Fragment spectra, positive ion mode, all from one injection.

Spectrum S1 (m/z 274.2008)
{"mz": 69.0698, "int": 47} C5H9+
{"mz": 76.0392, "int": 100} C2H6NO2+
{"mz": 83.0853, "int": 47} C6H11+
{"mz": 85.0646, "int": 42}
{"mz": 95.0853, "int": 32} C7H11+
{"mz": 97.1010, "int": 62} C7H13+
{"mz": 107.0853, "int": 39} C8H11+
{"mz": 163.1477, "int": 72} C12H19+
{"mz": 181.1583, "int": 71} C12H21O+ loss of C2H7NO3
{"mz": 256.1903, "int": 54} C14H26NO3+ loss of H2O
-> C14H27NO4, [M+H]+: 3-hydroxylauroyl glycine or an isomer (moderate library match). C(C)CCCCCCCC(O)CC(=O)NCC(=O)O Chain isomers are possible. tR 4.1 min.

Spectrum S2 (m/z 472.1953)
{"mz": 85.0282, "int": 21} C4H5O2+
{"mz": 127.0387, "int": 8} C6H7O3+
{"mz": 145.0491, "int": 6} C6H9O4+
{"mz": 163.0598, "int": 5} C6H11O5+
{"mz": 243.0798, "int": 7} C18H11O+
{"mz": 261.0904, "int": 100} C18H13O2+
{"mz": 262.0938, "int": 11}
{"mz": 278.0930, "int": 10}
{"mz": 293.1165, "int": 46} C19H17O3+
{"mz": 294.1197, "int": 5}
-> C25H30NO8+; most likely C25H26O8 as [M+NH4]+. No structure assigned. tR 4.1 min.
Chance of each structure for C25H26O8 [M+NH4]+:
10% Methyl-terfestatin A, COc1c(OC2OC(CO)C(O)C(O)C2O)c(-c2ccccc2)cc(O)c1-c1ccccc1
3% COc1c(-c2ccccc2)cc(OC2OC(CO)C(O)C(O)C2O)c(-c2ccccc2)c1O (in silico)
87% none of these

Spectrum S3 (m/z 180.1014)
{"mz": 93.0697, "int": 3} C7H9+ loss of C3H5NO2
{"mz": 95.0489, "int": 6}
{"mz": 107.0853, "int": 4} C8H11+ loss of C2H3NO2
{"mz": 120.0441, "int": 3}
{"mz": 121.0645, "int": 3}
{"mz": 139.0386, "int": 6}
{"mz": 152.1066, "int": 96} C9H14NO+ loss of CO
{"mz": 153.1101, "int": 6}
{"mz": 163.0748, "int": 6}
{"mz": 180.1014, "int": 100} C10H14NO2+ (precursor)
-> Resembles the [M+H]+ spectrum of Bupicomide (CCCCc1ccc(C(N)=O)nc1, m/z 179.1179); the precursor differs by +O -HN. (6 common, 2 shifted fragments) So [M+H]+ of C10H13NO2. The link is tentative. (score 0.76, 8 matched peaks). tR 4.2 min.

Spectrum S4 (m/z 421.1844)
{"mz": 135.0801, "int": 8} C9H11O+
{"mz": 153.0542, "int": 87} C8H9O3+
{"mz": 187.1112, "int": 6} C13H15O+
{"mz": 205.1219, "int": 10} C13H17O2+
{"mz": 215.1061, "int": 7} C14H15O2+
{"mz": 233.1164, "int": 11} C14H17O3+
{"mz": 241.1217, "int": 7} C16H17O2+
{"mz": 269.1166, "int": 15} C17H17O3+
{"mz": 287.1270, "int": 10} C17H19O4+
{"mz": 421.1844, "int": 100} C22H29O8+ (precursor)
-> C22H29O8+; most likely C22H28O8 as [M+H]+. No structure assigned. tR 4.1 min.
Chance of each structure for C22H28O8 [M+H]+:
8% Emerone A, Cc1oc(=O)c2c(c1C)OC1(C)C(O)C(=O)C3(O)C(C)(C)C(=O)CC3(O)C(C)C1C2
7% Aspertetranone C, Cc1oc(=O)c2c(c1C)OC1(C)C(C2)C(C)C2(O)CC(=O)C(C)(C)C(=O)C2(O)C1O
85% none of these

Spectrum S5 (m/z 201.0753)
{"mz": 109.0645, "int": 11} C7H9O+ loss of C2H4O4
{"mz": 121.0644, "int": 10} C8H9O+ loss of CH4O4
{"mz": 137.0593, "int": 36} C8H9O2+ loss of CH2O2 + H2O
{"mz": 139.0750, "int": 38} C8H11O2+ loss of CH2O3
{"mz": 158.0524, "int": 9}
{"mz": 165.0541, "int": 72} C9H9O3+ loss of 2 H2O
{"mz": 165.0905, "int": 24}
{"mz": 183.0647, "int": 70} C9H11O4+ loss of H2O
{"mz": 183.1009, "int": 14}
{"mz": 201.0752, "int": 100} C9H13O5+ (precursor)
-> Ion formula C9H13O5+; adduct and structure open. tR 4.2 min.

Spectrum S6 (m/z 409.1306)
{"mz": 95.0489, "int": 25} C6H7O+
{"mz": 131.0853, "int": 12} C10H11+
{"mz": 133.0645, "int": 7} C9H9O+
{"mz": 149.0957, "int": 6} C10H13O+
{"mz": 151.0749, "int": 7} C9H11O2+
{"mz": 153.0542, "int": 8} C8H9O3+
{"mz": 175.0749, "int": 19} C11H11O2+
{"mz": 193.0855, "int": 100} C11H13O3+
{"mz": 194.0889, "int": 7}
{"mz": 345.1320, "int": 29} C19H21O6+ loss of CH4OS
-> C20H25O7S+; most likely C20H24O7S as [M+H]+. No structure assigned. tR 3.8 min.

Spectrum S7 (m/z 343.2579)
{"mz": 86.0598, "int": 16} C4H8NO+
{"mz": 107.0853, "int": 11} C8H11+
{"mz": 109.1009, "int": 27} C8H13+
{"mz": 121.1008, "int": 20}
{"mz": 149.1321, "int": 100} C11H17+
{"mz": 159.1164, "int": 11} C12H15+
{"mz": 167.1426, "int": 26} C11H19O+
{"mz": 177.1269, "int": 26} C12H17O+
{"mz": 195.1375, "int": 21} C12H19O2+
{"mz": 298.2004, "int": 96} C16H28NO4+ loss of C2H7N
-> Ion formula probably C18H35N2O4+. tR 4.3 min.

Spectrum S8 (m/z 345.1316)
{"mz": 95.0489, "int": 37} C6H7O+
{"mz": 131.0853, "int": 18} C10H11+
{"mz": 133.0645, "int": 12} C9H9O+
{"mz": 147.0801, "int": 9} C10H11O+
{"mz": 151.0749, "int": 10} C9H11O2+
{"mz": 163.0724, "int": 17}
{"mz": 175.0750, "int": 25} C11H11O2+
{"mz": 177.0879, "int": 30}
{"mz": 193.0855, "int": 100} C11H13O3+
{"mz": 207.0984, "int": 17}
-> Ion formula C19H21O6+; adduct and structure open. tR 3.9 min.

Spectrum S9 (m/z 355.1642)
{"mz": 196.1116, "int": 100} C14H14N+
{"mz": 197.1165, "int": 12}
{"mz": 208.1115, "int": 9} C15H14N+
{"mz": 210.1272, "int": 21} C15H16N+
{"mz": 225.1380, "int": 5} C15H17N2+
{"mz": 254.1174, "int": 16} C16H16NO2+
{"mz": 271.1072, "int": 13} C15H15N2O3+ loss of C5H8O
{"mz": 271.1434, "int": 13} C16H19N2O2+ loss of C4H4O2
{"mz": 309.1587, "int": 15} C19H21N2O2+ loss of CH2O2
{"mz": 355.1642, "int": 9} C20H23N2O4+ (precursor)
-> C20H23N2O4+; most likely C20H22N2O4 as [M+H]+. No structure assigned. tR 4.5 min.

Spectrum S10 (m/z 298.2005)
{"mz": 69.0698, "int": 29} C5H9+
{"mz": 97.0646, "int": 22} C6H9O+
{"mz": 125.0958, "int": 33} C8H13O+
{"mz": 135.1165, "int": 18} C10H15+
{"mz": 163.1476, "int": 18} C12H19+
{"mz": 183.0647, "int": 15} C9H11O4+
{"mz": 195.1374, "int": 15} C12H19O2+
{"mz": 201.0752, "int": 20}
{"mz": 235.1321, "int": 20} C14H19O3+ loss of C2H9NO
{"mz": 253.1427, "int": 100} C14H21O4+ loss of C2H7N
-> Ion formula C16H28NO4+; adduct and structure open. tR 4.5 min.

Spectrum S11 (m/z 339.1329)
{"mz": 58.0653, "int": 2}
{"mz": 84.0442, "int": 10} C4H6NO+
{"mz": 170.0596, "int": 100} C11H8NO+
{"mz": 171.0635, "int": 6}
{"mz": 172.0752, "int": 5} C11H10NO+
{"mz": 194.1172, "int": 12}
{"mz": 198.0546, "int": 2}
{"mz": 212.1065, "int": 19} C14H14NO+
{"mz": 255.1122, "int": 15} C15H15N2O2+ loss of C4H4O2
-> Ion formula probably C19H19N2O4+. tR 4.0 min.

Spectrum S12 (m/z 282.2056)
{"mz": 69.0334, "int": 30} C4H5O+
{"mz": 86.0598, "int": 34} C4H8NO+
{"mz": 95.0853, "int": 68} C7H11+
{"mz": 109.1009, "int": 51} C8H13+
{"mz": 137.1322, "int": 23} C10H17+
{"mz": 151.1477, "int": 71} C11H19+
{"mz": 161.1320, "int": 20} C12H17+
{"mz": 179.1426, "int": 100} C12H19O+
{"mz": 198.1120, "int": 49} C10H16NO3+ loss of C6H12
{"mz": 282.2052, "int": 31} C16H28NO3+ (precursor)
-> Ion formula C16H28NO3+; adduct and structure open. tR 4.2 min.

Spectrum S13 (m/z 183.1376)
{"mz": 81.0697, "int": 33} C6H9+
{"mz": 95.0853, "int": 100} C7H11+ loss of C4H8O2
{"mz": 99.0802, "int": 39} C6H11O+ loss of C5H8O
{"mz": 109.1009, "int": 16} C8H13+ loss of C3H6O2
{"mz": 123.0437, "int": 21}
{"mz": 127.0750, "int": 76} C7H11O2+ loss of C4H8
{"mz": 137.1321, "int": 56} C10H17+ loss of CH2O2
{"mz": 141.0542, "int": 51}
{"mz": 165.0905, "int": 16}
{"mz": 165.1269, "int": 14} C11H17O+ loss of H2O
-> C11H19O2+; most likely C11H18O2 as [M+H]+. No structure assigned. tR 4.0 min.

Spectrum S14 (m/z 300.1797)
{"mz": 69.0698, "int": 28} C5H9+
{"mz": 86.0598, "int": 26} C4H8NO+
{"mz": 104.0703, "int": 14} C4H10NO2+
{"mz": 109.1009, "int": 35} C8H13+
{"mz": 123.1165, "int": 14}
{"mz": 147.0437, "int": 42} C9H7O2+
{"mz": 151.1114, "int": 48} C10H15O+
{"mz": 169.1218, "int": 54} C10H17O2+
{"mz": 179.1062, "int": 100} C11H15O2+
{"mz": 300.1799, "int": 23} C15H26NO5+ (precursor)
-> Ion formula C15H26NO5+; adduct and structure open. tR 3.9 min.

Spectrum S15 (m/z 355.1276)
{"mz": 84.0442, "int": 7} C4H6NO+
{"mz": 170.0596, "int": 100} C11H8NO+
{"mz": 171.0632, "int": 8}
{"mz": 172.0752, "int": 3}
{"mz": 212.1064, "int": 17} C14H14NO+
{"mz": 255.1121, "int": 13} C15H15N2O2+
-> Ion formula probably C19H19N2O5+. This ion alone may not settle the call. tR 4.3 min.

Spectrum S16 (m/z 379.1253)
{"mz": 277.0940, "int": 10} C15H14N2NaO2+
{"mz": 295.1045, "int": 100} C15H16N2NaO3+ loss of C4H4O2
{"mz": 296.1076, "int": 11}
{"mz": 379.1252, "int": 30} C19H20N2NaO5+ (precursor)
-> Ion formula C19H20N2NaO5+; adduct and structure open. This ion alone may not settle the call. tR 4.0 min.

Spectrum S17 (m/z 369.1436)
{"mz": 95.0853, "int": 8} C7H11+
{"mz": 105.0697, "int": 15} C8H9+
{"mz": 170.0596, "int": 47} C11H8NO+
{"mz": 182.0808, "int": 71} C9H12NO3+
{"mz": 201.1141, "int": 8} C13H15NO+•
{"mz": 202.1220, "int": 10} C13H16NO+
{"mz": 323.1375, "int": 10} C19H19N2O3+ loss of CH2O2
{"mz": 341.1485, "int": 35} C19H21N2O4+ loss of CO
{"mz": 351.1323, "int": 12} C20H19N2O4+ loss of H2O
{"mz": 369.1423, "int": 100} C20H21N2O5+ (precursor)
-> C20H21N2O5+; most likely C20H20N2O5 as [M+H]+. No structure assigned. tR 4.3 min.

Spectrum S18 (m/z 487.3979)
{"mz": 81.0697, "int": 52} C6H9+
{"mz": 95.0853, "int": 70} C7H11+
{"mz": 109.1009, "int": 82} C8H13+
{"mz": 121.1009, "int": 100}
{"mz": 127.1115, "int": 51} C8H15O+
{"mz": 135.1165, "int": 77} C10H15+
{"mz": 149.1321, "int": 65} C11H17+
{"mz": 153.1271, "int": 48} C10H17O+
{"mz": 397.3453, "int": 64} C28H45O+ loss of H10O5
{"mz": 415.3557, "int": 70} C28H47O2+ loss of H8O4
-> C28H55O6+; most likely C28H54O6 as [M+H]+. No structure assigned. tR 4.0 min.

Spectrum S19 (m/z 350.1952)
{"mz": 72.0796, "int": 21} C4H10N+
{"mz": 95.0478, "int": 22}
{"mz": 130.0648, "int": 10} C9H8N+
{"mz": 170.0597, "int": 8} C11H8NO+
{"mz": 218.1171, "int": 10} C13H16NO2+
{"mz": 286.1794, "int": 32} C18H24NO2+ loss of CH2O2 + H2O
{"mz": 309.1227, "int": 7}
{"mz": 332.1847, "int": 100} C19H26NO4+ loss of H2O
{"mz": 333.1873, "int": 12}
{"mz": 350.1975, "int": 13} C19H28NO5+ (precursor)
-> C19H28NO5+; most likely C19H27NO5 as [M+H]+. No structure assigned. tR 4.2 min.

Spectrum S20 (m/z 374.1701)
{"mz": 170.0596, "int": 100} C11H8NO+
{"mz": 171.0632, "int": 8}
{"mz": 212.1065, "int": 35} C14H14NO+
{"mz": 255.1123, "int": 42} C15H15N2O2+
{"mz": 256.1157, "int": 5}
{"mz": 273.1228, "int": 22} C15H17N2O3+
{"mz": 284.1275, "int": 5} C17H18NO3+ loss of C2H6N2O2
{"mz": 295.2090, "int": 21}
{"mz": 313.2196, "int": 5}
{"mz": 339.1327, "int": 18} C19H19N2O4+ loss of H2O + NH3
-> Ion formula C19H24N3O5+; adduct and structure open. tR 4.1 min.

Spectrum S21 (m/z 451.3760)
{"mz": 81.0697, "int": 62} C6H9+
{"mz": 93.0696, "int": 42} C7H9+
{"mz": 95.0853, "int": 90} C7H11+
{"mz": 107.0852, "int": 56} C8H11+
{"mz": 109.1009, "int": 90} C8H13+
{"mz": 119.0852, "int": 42} C9H11+
{"mz": 121.1009, "int": 100}
{"mz": 133.1009, "int": 48} C10H13+
{"mz": 135.1165, "int": 82} C10H15+
{"mz": 149.1321, "int": 64} C11H17+
-> C28H51O4+; most likely C28H50O4 as [M+H]+. No structure assigned. tR 4.0 min.

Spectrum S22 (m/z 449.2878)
{"mz": 71.0490, "int": 14} C4H7O+
{"mz": 95.0489, "int": 8} C6H7O+
{"mz": 99.0438, "int": 100} C5H7O2+
{"mz": 109.0645, "int": 23} C7H9O+
{"mz": 171.1164, "int": 13} C13H15+
{"mz": 257.1065, "int": 9}
{"mz": 267.1737, "int": 12}
{"mz": 285.1841, "int": 55} C19H25O2+
{"mz": 303.1946, "int": 59} C19H27O3+
{"mz": 315.2310, "int": 9} C21H31O2+
-> Ion formula C26H41O6+; adduct and structure open. Class: Steroids and steroid derivatives. tR 4.3 min.

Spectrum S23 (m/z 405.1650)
{"mz": 95.0489, "int": 10} C6H7O+
{"mz": 170.0595, "int": 100} C11H8NO+
{"mz": 171.0630, "int": 8}
{"mz": 177.0879, "int": 7}
{"mz": 183.0647, "int": 15} C9H11O4+
{"mz": 212.1064, "int": 32} C14H14NO+
{"mz": 255.1121, "int": 29} C15H15N2O2+
{"mz": 355.1277, "int": 12} C19H19N2O5+ loss of CH6O2
{"mz": 359.1590, "int": 25} C19H23N2O5+ loss of CH2O2
{"mz": 387.1534, "int": 8} C20H23N2O6+ loss of H2O
-> Ion formula probably C20H25N2O7+. tR 4.3 min.

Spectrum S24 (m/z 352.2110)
{"mz": 69.0698, "int": 10} C5H9+
{"mz": 192.1378, "int": 15} C12H18NO+
{"mz": 238.1430, "int": 14} C13H20NO3+
{"mz": 280.1535, "int": 9} C15H22NO4+ loss of C4H8O
{"mz": 288.1950, "int": 39} C18H26NO2+ loss of CH2O2 + H2O
{"mz": 306.2054, "int": 72} C18H28NO3+ loss of CH2O2
{"mz": 307.2086, "int": 9}
{"mz": 334.2002, "int": 100} C19H28NO4+ loss of H2O
{"mz": 335.2034, "int": 13}
{"mz": 352.2109, "int": 37} C19H30NO5+ (precursor)
-> C19H30NO5+; most likely C19H29NO5 as [M+H]+. No structure assigned. tR 4.5 min.

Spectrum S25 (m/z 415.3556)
{"mz": 81.0697, "int": 63} C6H9+
{"mz": 93.0697, "int": 43} C7H9+
{"mz": 95.0853, "int": 84} C7H11+
{"mz": 107.0853, "int": 53} C8H11+
{"mz": 109.1009, "int": 89} C8H13+
{"mz": 121.1009, "int": 100}
{"mz": 133.1009, "int": 46} C10H13+
{"mz": 135.1165, "int": 77} C10H15+
{"mz": 147.1164, "int": 43} C11H15+
{"mz": 149.1321, "int": 59} C11H17+
-> Level 3: related to the [M+H-H2O]+ ion of 24(S)-hydroxycholesterol, CC(C)C(O)CCC(C)C1CCC2C3CC=C4CC(O)CCC4(C)C3CCC12C, with +CH2O (+30.0106 Da). 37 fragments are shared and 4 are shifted. Ion formula C28H47O2+. tR 4.0 min.

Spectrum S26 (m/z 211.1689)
{"mz": 55.0544, "int": 24} C4H7+
{"mz": 57.0700, "int": 57} C4H9+
{"mz": 71.0490, "int": 89} C4H7O+
{"mz": 81.0697, "int": 14} C6H9+
{"mz": 83.0489, "int": 100} C5H7O+
{"mz": 85.0646, "int": 39} C5H9O+
{"mz": 109.1009, "int": 29} C8H13+
{"mz": 137.0958, "int": 66} C9H13O+ loss of C4H10O
{"mz": 170.0806, "int": 18}
{"mz": 193.1216, "int": 16}
-> Ion formula C13H23O2+; adduct and structure open. tR 4.4 min.

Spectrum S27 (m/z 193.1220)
{"mz": 105.0696, "int": 18} C8H9+ loss of C4H8O2
{"mz": 109.0645, "int": 13} C7H9O+ loss of C5H8O
{"mz": 119.0852, "int": 32} C9H11+ loss of C3H6O2
{"mz": 133.1008, "int": 17} C10H13+ loss of C2H4O2
{"mz": 147.1164, "int": 100} C11H15+ loss of CH2O2
{"mz": 151.1113, "int": 16} C10H15O+ loss of C2H2O
{"mz": 157.1008, "int": 16} C12H13+ loss of 2 H2O
{"mz": 165.1270, "int": 93} C11H17O+ loss of CO
{"mz": 175.1113, "int": 52} C12H15O+ loss of H2O
{"mz": 193.1218, "int": 54} C12H17O2+ (precursor)
-> Ion formula C12H17O2+; adduct and structure open. tR 3.9 min.

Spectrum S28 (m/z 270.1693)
{"mz": 69.0698, "int": 40} C5H9+
{"mz": 97.0646, "int": 28} C6H9O+
{"mz": 125.0959, "int": 43} C8H13O+
{"mz": 137.0595, "int": 16} C8H9O2+
{"mz": 139.0751, "int": 16} C8H11O2+
{"mz": 165.0543, "int": 22}
{"mz": 201.0753, "int": 30}
{"mz": 235.1324, "int": 26} C14H19O3+ loss of H2O + NH3
{"mz": 251.1635, "int": 19}
{"mz": 253.1429, "int": 100} C14H21O4+ loss of NH3
-> C14H24NO4+; most likely C14H20O4 as [M+NH4]+. No structure assigned. tR 4.5 min.

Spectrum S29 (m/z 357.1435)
{"mz": 84.0442, "int": 4} C4H6NO+
{"mz": 170.0596, "int": 100} C11H8NO+
{"mz": 171.0631, "int": 6}
{"mz": 172.0752, "int": 3}
{"mz": 212.1065, "int": 28} C14H14NO+
{"mz": 213.1096, "int": 2}
{"mz": 255.1122, "int": 28} C15H15N2O2+
{"mz": 256.1154, "int": 3}
{"mz": 273.1228, "int": 11} C15H17N2O3+ loss of C4H4O2
{"mz": 339.1335, "int": 2}
-> Ion formula probably C19H21N2O5+. tR 4.0 min.
Chance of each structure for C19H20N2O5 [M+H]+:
15% CC(=O)CC(=O)N1C(=O)C2C(Cc3cccc4c3C2(O)C(=O)N4)C1(C)C (in silico)
85% none of these

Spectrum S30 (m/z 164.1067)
{"mz": 81.0697, "int": 5} C6H9+ loss of C4H5NO
{"mz": 95.0853, "int": 8} C7H11+ loss of C3H3NO
{"mz": 105.0696, "int": 16} C8H9+ loss of C2H5NO
{"mz": 119.0853, "int": 8} C9H11+ loss of CH3NO
{"mz": 120.0805, "int": 8} C8H10N+ loss of C2H4O
{"mz": 122.0961, "int": 6} C8H12N+ loss of C2H2O
{"mz": 123.0436, "int": 6}
{"mz": 136.1118, "int": 6} C9H14N+ loss of CO
{"mz": 147.1164, "int": 5}
{"mz": 164.1065, "int": 100} C10H14NO+ (precursor)
-> Ion formula C10H14NO+; adduct and structure open. tR 3.8 min.

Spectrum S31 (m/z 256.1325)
{"mz": 62.0601, "int": 5} C2H8NO+
{"mz": 69.0698, "int": 2}
{"mz": 91.0540, "int": 19} C7H7+
{"mz": 111.0801, "int": 2}
{"mz": 120.0805, "int": 100} C8H10N+
{"mz": 121.0839, "int": 5}
{"mz": 238.1223, "int": 14} C16H16NO+ loss of H2O
{"mz": 238.1790, "int": 5}
-> C16H18NO2+; most likely C16H17NO2 as [M+H]+. No structure assigned. Class: Benzene and substituted derivatives. tR 4.1 min.

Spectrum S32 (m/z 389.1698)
{"mz": 170.0596, "int": 100} C11H8NO+
{"mz": 171.0632, "int": 7}
{"mz": 202.0859, "int": 7} C12H12NO2+
{"mz": 212.1065, "int": 36} C14H14NO+
{"mz": 255.1123, "int": 43} C15H15N2O2+
{"mz": 259.1436, "int": 24} C15H19N2O2+
{"mz": 287.1384, "int": 14} C16H19N2O3+
{"mz": 339.1330, "int": 6} C19H19N2O4+ loss of CH6O2
{"mz": 343.1642, "int": 14} C19H23N2O4+ loss of CH2O2
{"mz": 371.1585, "int": 8} C20H23N2O5+ loss of H2O
-> C20H25N2O6+; most likely C20H24N2O6 as [M+H]+. No structure assigned. tR 4.1 min.

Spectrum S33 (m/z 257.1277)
{"mz": 58.0653, "int": 1}
{"mz": 144.0804, "int": 43} C10H10N+
{"mz": 145.0838, "int": 2}
{"mz": 186.1273, "int": 42} C13H16N+ loss of C2HNO2
{"mz": 187.1308, "int": 3}
{"mz": 229.0849, "int": 1}
{"mz": 229.1329, "int": 54} C14H17N2O+ loss of CO
{"mz": 230.1363, "int": 4}
{"mz": 257.1277, "int": 100} C15H17N2O2+ (precursor)
-> Ion formula C15H17N2O2+; adduct and structure open. tR 3.9 min.

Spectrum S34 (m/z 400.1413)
{"mz": 170.0597, "int": 26} C11H8NO+
{"mz": 205.0854, "int": 30} C12H13O3+
{"mz": 212.1064, "int": 29} C14H14NO+
{"mz": 239.1054, "int": 99} C16H15O2+
{"mz": 267.1007, "int": 36} C17H15O3+
{"mz": 319.0989, "int": 100} C17H19O4S+ loss of CH7NO3
{"mz": 337.1582, "int": 51}
{"mz": 341.1120, "int": 28}
{"mz": 347.0935, "int": 61} C18H19O5S+ loss of 2 H2O + NH3
{"mz": 365.1036, "int": 42} C18H21O6S+ loss of H2O + NH3
-> Ion formula C18H26NO7S+; adduct and structure open. tR 4.0 min.

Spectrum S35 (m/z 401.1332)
{"mz": 170.0443, "int": 82} C7H8NO4+
{"mz": 170.0596, "int": 64} C11H8NO+
{"mz": 212.1064, "int": 86} C14H14NO+
{"mz": 255.1122, "int": 21} C15H15N2O2+
{"mz": 295.1069, "int": 22} C17H15N2O3+
{"mz": 297.1224, "int": 14} C17H17N2O3+
{"mz": 339.1327, "int": 19} C19H19N2O4+ loss of CH2O3
{"mz": 341.1120, "int": 100} C18H17N2O5+ loss of C2H4O2
{"mz": 355.1277, "int": 32} C19H19N2O5+ loss of CH2O2
{"mz": 383.1223, "int": 20} C20H19N2O6+ loss of H2O
-> C20H21N2O7+; most likely C20H20N2O7 as [M+H]+. No structure assigned. tR 3.9 min.
Chance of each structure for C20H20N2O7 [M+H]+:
7% 2-demethylsperadine F, CC(=O)C1(O)C(=O)N2C(C)(C)C3Cc4cccc5c4C4(OC1(O)C2(O)C34)C(=O)N5
6% Chrundudine H, CC1(O)OC23C(=O)OC45C(=O)Nc6cccc(c64)CC(C52)C(C)(C)N3C(=O)C1O
87% none of these

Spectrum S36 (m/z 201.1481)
{"mz": 81.0697, "int": 11} C6H9+
{"mz": 95.0853, "int": 14} C7H11+
{"mz": 109.1009, "int": 31} C8H13+ loss of C3H8O3
{"mz": 113.0594, "int": 100} C6H9O2+ loss of C5H12O
{"mz": 137.0958, "int": 11} C9H13O+ loss of C2H8O2
{"mz": 137.1322, "int": 16} C10H17+ loss of CH2O2 + H2O
{"mz": 165.0907, "int": 35}
{"mz": 165.1270, "int": 20} C11H17O+ loss of 2 H2O
{"mz": 183.1017, "int": 20}
{"mz": 183.1373, "int": 14} C11H19O2+ loss of H2O
-> C11H21O3+; most likely C11H20O3 as [M+H]+. No structure assigned. tR 4.1 min.

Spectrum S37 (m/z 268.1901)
{"mz": 81.0697, "int": 31} C6H9+
{"mz": 95.0853, "int": 99} C7H11+
{"mz": 109.1009, "int": 53} C8H13+
{"mz": 123.1165, "int": 43}
{"mz": 137.1322, "int": 39} C10H17+
{"mz": 150.0910, "int": 39} C9H12NO+
{"mz": 151.1478, "int": 100} C11H19+
{"mz": 161.1320, "int": 34} C12H17+
{"mz": 179.1426, "int": 63} C12H19O+ loss of C3H7NO2
{"mz": 268.1904, "int": 81} C15H26NO3+ (precursor)
-> Ion formula C15H26NO3+; adduct and structure open. tR 4.2 min.

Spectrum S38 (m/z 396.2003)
{"mz": 69.0698, "int": 11} C5H9+
{"mz": 72.0807, "int": 31} C4H10N+
{"mz": 127.0387, "int": 13} C6H7O3+
{"mz": 225.0749, "int": 8} C11H13O5+
{"mz": 251.1281, "int": 7} C14H19O4+
{"mz": 295.1046, "int": 100} C14H17NO6+•
{"mz": 296.1079, "int": 67}
{"mz": 332.1849, "int": 11} C19H26NO4+ loss of CH2O2 + H2O
{"mz": 363.0941, "int": 18}
{"mz": 364.0975, "int": 15}
-> C20H30NO7+; most likely C20H29NO7 as [M+H]+. No structure assigned. tR 4.2 min.

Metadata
Source: Alternaria
Instrument: Q Exactive
Study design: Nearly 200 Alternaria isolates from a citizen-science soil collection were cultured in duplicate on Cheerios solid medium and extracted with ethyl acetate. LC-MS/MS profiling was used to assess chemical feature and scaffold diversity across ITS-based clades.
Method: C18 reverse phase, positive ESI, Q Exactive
Extract: ethyl acetate
Material: fungal culture extract
Time: 3 weeks
Study: Chemical and Genetic Fungal Diversity
Keywords: LCMS, ALTERNARIA
